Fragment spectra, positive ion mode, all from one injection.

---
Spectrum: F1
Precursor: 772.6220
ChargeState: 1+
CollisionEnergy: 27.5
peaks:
  184.074: 1000  # C5H15NO4P+
Annotation: Lipid PC O-36:2 (C44H86NO7P, [M+H]+); chains and positions are not fixed. It comes off at 731 s.

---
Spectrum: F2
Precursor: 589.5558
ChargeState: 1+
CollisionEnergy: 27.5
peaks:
  57.034: 404  # C3H5O+
  57.070: 922  # C4H9+
  61.991: 73
  71.086: 1000  # C5H11+
  85.101: 797  # C6H13+
  91.952: 419
  95.086: 95  # C7H11+
  99.117: 174  # C7H15+
  109.102: 81  # C8H13+
  238.007: 98
Annotation: The ion is C39H73O3+. It comes off at 744 s.

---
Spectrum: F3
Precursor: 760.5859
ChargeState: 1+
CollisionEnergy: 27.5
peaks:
  184.074: 1000  # C5H15NO4P+
Annotation: phosphatidylcholine; PC 34:1; C42H82NO8P; [M+H]+. It comes off at 733 s.

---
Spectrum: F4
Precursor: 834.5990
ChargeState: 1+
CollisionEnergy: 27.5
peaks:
  86.097: 400  # C5H12N+
  91.951: 70
  146.982: 855  # C2H5NaO4P+
  184.074: 1000
  341.307: 47  # C21H41O3+
  491.256: 61  # C25H41NaO6P+
  629.551: 142
  651.534: 666
  775.524: 97  # C43H77NaO8P+ (C3H9N lost)
Annotation: The ion is C46H86NNaO8P+. Class: Glycerophospholipids. It comes off at 740 s.

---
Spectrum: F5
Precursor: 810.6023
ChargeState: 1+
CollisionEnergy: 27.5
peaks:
  86.097: 42  # C5H12N+
  184.074: 1000  # C5H15NO4P+
Annotation: C46H85NO8P+; most likely C46H84NO8P as [M+H]+. No structure assigned. Class: Glycerophospholipids. It comes off at 735 s.

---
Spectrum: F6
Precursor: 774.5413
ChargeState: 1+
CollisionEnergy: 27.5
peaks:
  69.034: 47  # C4H5O+
  81.070: 60  # C6H9+
  83.086: 41  # C6H11+
  91.952: 50
  95.086: 70  # C7H11+
  120.967: 338
  145.998: 67
  164.009: 440
  176.993: 43
  184.074: 1000  # C5H15NO4P+
  185.077: 93
  307.300: 98  # C21H39O+
  463.223: 135  # C25H36O6P+
  633.523: 227
  731.502: 240  # C43H72O7P+ (C2H5N lost)
Annotation: Formula only (level 4): ion C45H77NO7P+; adduct uncertain. It comes off at 751 s.

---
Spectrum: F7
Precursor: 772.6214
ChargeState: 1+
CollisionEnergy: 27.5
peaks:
  184.074: 1000  # C5H15NO4P+
Annotation: Level 3: PC O-36:2 | C44H86NO7P | [M+H]+. It comes off at 754 s.

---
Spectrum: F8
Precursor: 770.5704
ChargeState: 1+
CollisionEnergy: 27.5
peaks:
  86.097: 48  # C5H12N+
  184.074: 1000  # C5H15NO4P+
Annotation: C43H81NO8P+; most likely C43H80NO8P as [M+H]+. No structure assigned. Class: Glycerophospholipids. It comes off at 744 s.

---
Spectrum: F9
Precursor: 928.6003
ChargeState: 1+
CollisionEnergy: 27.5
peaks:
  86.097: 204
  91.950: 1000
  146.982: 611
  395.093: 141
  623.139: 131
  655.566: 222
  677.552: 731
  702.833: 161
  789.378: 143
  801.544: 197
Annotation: No confident match or formula. It comes off at 748 s.

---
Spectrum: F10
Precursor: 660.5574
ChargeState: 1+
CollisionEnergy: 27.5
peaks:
  69.070: 121  # C5H9+
  91.949: 422
  95.086: 292  # C7H11+
  97.059: 142
  119.086: 156  # C9H11+
  339.290: 1000  # C21H39O3+
  361.279: 155  # C26H35N+•
  382.978: 146
Annotation: C41H74NO5+; most likely C41H70O5 as [M+NH4]+. No structure assigned. Class: Glycerolipids. It comes off at 741 s.

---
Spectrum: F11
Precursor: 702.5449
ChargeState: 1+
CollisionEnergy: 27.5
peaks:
  57.034: 47  # C3H5O+
  57.070: 88  # C4H9+
  67.055: 48  # C5H7+
  69.070: 51  # C5H9+
  71.086: 76  # C5H11+
  81.070: 72  # C6H9+
  83.086: 76  # C6H11+
  91.949: 57
  95.086: 144  # C7H11+
  97.102: 95  # C7H13+
  109.102: 70  # C8H13+
  265.256: 60
  266.286: 101  # C18H36N+
  292.302: 64  # C20H38N+
  313.275: 709  # C19H37O3+
  339.290: 1000  # C21H39O3+
  364.262: 212
  390.280: 137  # C20H41NO4P+
Annotation: The ion is C39H77NO7P+. Class: Glycerophospholipids. It comes off at 735 s.

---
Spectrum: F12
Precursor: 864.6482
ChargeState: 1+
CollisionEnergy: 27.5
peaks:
  86.097: 50  # C5H12N+
  91.953: 53
  184.074: 1000  # C5H15NO4P+
  796.525: 189
Annotation: Fragments are those of a phosphatidylcholine. Mass fits PC 42:5, C50H90NO8P, as [M+H]+. Sum composition; the individual chains are not resolved. It comes off at 747 s.

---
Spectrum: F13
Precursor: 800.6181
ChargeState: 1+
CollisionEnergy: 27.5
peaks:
  184.074: 1000  # C5H15NO4P+
Annotation: C45H87NO8P+; most likely C45H86NO8P as [M+H]+. No structure assigned. Class: Glycerophospholipids. It comes off at 730 s.

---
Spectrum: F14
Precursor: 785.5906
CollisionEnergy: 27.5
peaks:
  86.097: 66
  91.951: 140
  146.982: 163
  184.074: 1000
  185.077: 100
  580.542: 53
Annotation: Unassigned. It comes off at 744 s.

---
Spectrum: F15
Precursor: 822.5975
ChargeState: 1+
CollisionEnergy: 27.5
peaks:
  86.097: 395  # C5H12N+
  95.086: 40  # C7H11+
  146.982: 1000  # C2H5NaO4P+
  184.074: 946
  617.552: 207
  639.535: 469
  763.528: 106  # C42H77NaO8P+ (C3H9N lost)
Annotation: The ion is C45H86NNaO8P+. Class: Glycerophospholipids. Another ion of the same compound would help confirm this. It comes off at 750 s.

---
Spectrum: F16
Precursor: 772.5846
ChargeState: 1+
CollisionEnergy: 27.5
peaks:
  184.074: 1000  # C5H15NO4P+
Annotation: C43H83NO8P+; most likely C43H82NO8P as [M+H]+. No structure assigned. Class: Glycerophospholipids. It comes off at 738 s.

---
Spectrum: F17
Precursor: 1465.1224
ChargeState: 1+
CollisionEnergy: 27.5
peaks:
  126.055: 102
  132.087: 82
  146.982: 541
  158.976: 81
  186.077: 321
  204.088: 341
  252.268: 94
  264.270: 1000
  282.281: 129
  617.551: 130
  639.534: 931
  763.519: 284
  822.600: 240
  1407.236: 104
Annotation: No confident match or formula. It comes off at 747 s.

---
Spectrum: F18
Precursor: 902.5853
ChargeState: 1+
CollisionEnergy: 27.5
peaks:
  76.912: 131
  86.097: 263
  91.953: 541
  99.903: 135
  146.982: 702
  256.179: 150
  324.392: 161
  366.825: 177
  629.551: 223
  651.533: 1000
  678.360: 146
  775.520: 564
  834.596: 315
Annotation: Unknown. It comes off at 756 s.

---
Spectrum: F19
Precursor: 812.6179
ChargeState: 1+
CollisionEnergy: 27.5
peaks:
  184.074: 1000  # C5H15NO4P+
Annotation: Lipid PC 38:3 (C46H86NO8P, [M+H]+); chains and positions are not fixed. It comes off at 735 s.

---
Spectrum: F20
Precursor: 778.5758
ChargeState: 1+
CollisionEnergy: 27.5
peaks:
  57.034: 440  # C3H5O+
  57.070: 832  # C4H9+
  69.070: 41  # C5H9+
  71.086: 1000  # C5H11+
  85.101: 709  # C6H13+
  91.951: 68
  93.070: 45  # C7H9+
  95.086: 52  # C7H11+
  99.117: 82  # C7H15+
  113.133: 60  # C8H17+
  131.086: 47  # C10H11+
  354.279: 76
  361.275: 43  # C23H37O3+
  637.559: 198  # C43H73O3+
Annotation: The ion is C45H81NO7P+. Class: Glycerophospholipids. It comes off at 740 s.

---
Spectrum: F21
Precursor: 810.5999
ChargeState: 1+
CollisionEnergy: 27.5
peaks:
  86.097: 94  # C5H12N+
  146.982: 201  # C2H5NaO4P+
  184.074: 1000
  627.532: 74
Annotation: The ion is C44H86NNaO8P+. Class: Glycerophospholipids. It comes off at 759 s.

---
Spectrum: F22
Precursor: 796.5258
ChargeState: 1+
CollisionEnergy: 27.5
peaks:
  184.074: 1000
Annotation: Lipid PC 34:2 (C42H80NO8P, [M+K]+); chains and positions are not fixed. Another ion of the same compound would help confirm this. It comes off at 747 s.

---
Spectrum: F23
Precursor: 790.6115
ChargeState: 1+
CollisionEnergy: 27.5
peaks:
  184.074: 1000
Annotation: Unknown. It comes off at 733 s.

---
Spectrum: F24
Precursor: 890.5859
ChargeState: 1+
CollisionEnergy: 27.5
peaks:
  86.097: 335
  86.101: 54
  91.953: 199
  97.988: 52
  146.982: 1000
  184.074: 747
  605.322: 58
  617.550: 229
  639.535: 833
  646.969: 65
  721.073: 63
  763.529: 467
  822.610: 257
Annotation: Not annotated. It comes off at 747 s.

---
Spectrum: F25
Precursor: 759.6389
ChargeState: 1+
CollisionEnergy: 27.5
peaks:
  91.058: 41
  167.056: 44
  184.074: 1000  # C5H15NO4P+
  299.063: 87
  300.063: 54
  359.030: 43
Annotation: Lipid SM 38:1;O2 (C43H87N2O6P, [M+H]+); chains and positions are not fixed. It comes off at 761 s.

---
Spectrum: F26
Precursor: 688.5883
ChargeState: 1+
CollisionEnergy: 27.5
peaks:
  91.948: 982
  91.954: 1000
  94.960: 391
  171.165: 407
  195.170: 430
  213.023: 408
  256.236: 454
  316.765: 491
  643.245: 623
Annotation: No confident match or formula. It comes off at 748 s.

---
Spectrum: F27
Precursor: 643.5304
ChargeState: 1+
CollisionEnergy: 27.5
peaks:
  67.054: 135  # C5H7+
  81.070: 167  # C6H9+
  95.086: 211  # C7H11+
  109.101: 132  # C8H13+
  119.086: 192  # C9H11+
  121.102: 183  # C9H13+
  131.086: 131  # C10H11+
  133.102: 158  # C10H13+
  161.133: 137  # C12H17+
  171.117: 164  # C13H15+
  175.149: 153  # C13H19+
  189.165: 231  # C14H21+
  203.180: 415  # C15H23+
  245.226: 152  # C18H29+
  259.243: 221  # C19H31+
  269.227: 674  # C20H29+
  287.238: 1000  # C20H31O+
  339.290: 747  # C21H39O3+
Annotation: C41H71O5+; most likely C41H70O5 as [M+H]+. No structure assigned. Class: Glycerolipids. It comes off at 741 s.

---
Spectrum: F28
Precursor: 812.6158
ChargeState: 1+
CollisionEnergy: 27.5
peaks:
  184.074: 1000  # C5H15NO4P+
Annotation: Lipid PC 38:3 (C46H86NO8P, [M+H]+); chains and positions are not fixed. It comes off at 759 s.

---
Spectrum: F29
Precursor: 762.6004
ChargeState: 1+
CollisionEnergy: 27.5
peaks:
  91.058: 98
  167.056: 74
  169.053: 45
  184.074: 1000  # C5H15NO4P+
  239.096: 42
  299.063: 109
  300.063: 76
  301.060: 139
  302.063: 44
  361.028: 91
  362.028: 43
Annotation: Lipid PC 34:0 (C42H84NO8P, [M+H]+); chains and positions are not fixed. It comes off at 756 s.

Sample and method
Sample origin: Mus musculus
MS platform: Thermo Q Exactive Orbitrap
Medium: control diet
Treatment: dimethyl fumarate
Material: blood plasma
Sample: sample source: Plasma; chromatography: Reversed phase; Thermo Acclaim C30 (150 x 2.1mm,3um)
Study: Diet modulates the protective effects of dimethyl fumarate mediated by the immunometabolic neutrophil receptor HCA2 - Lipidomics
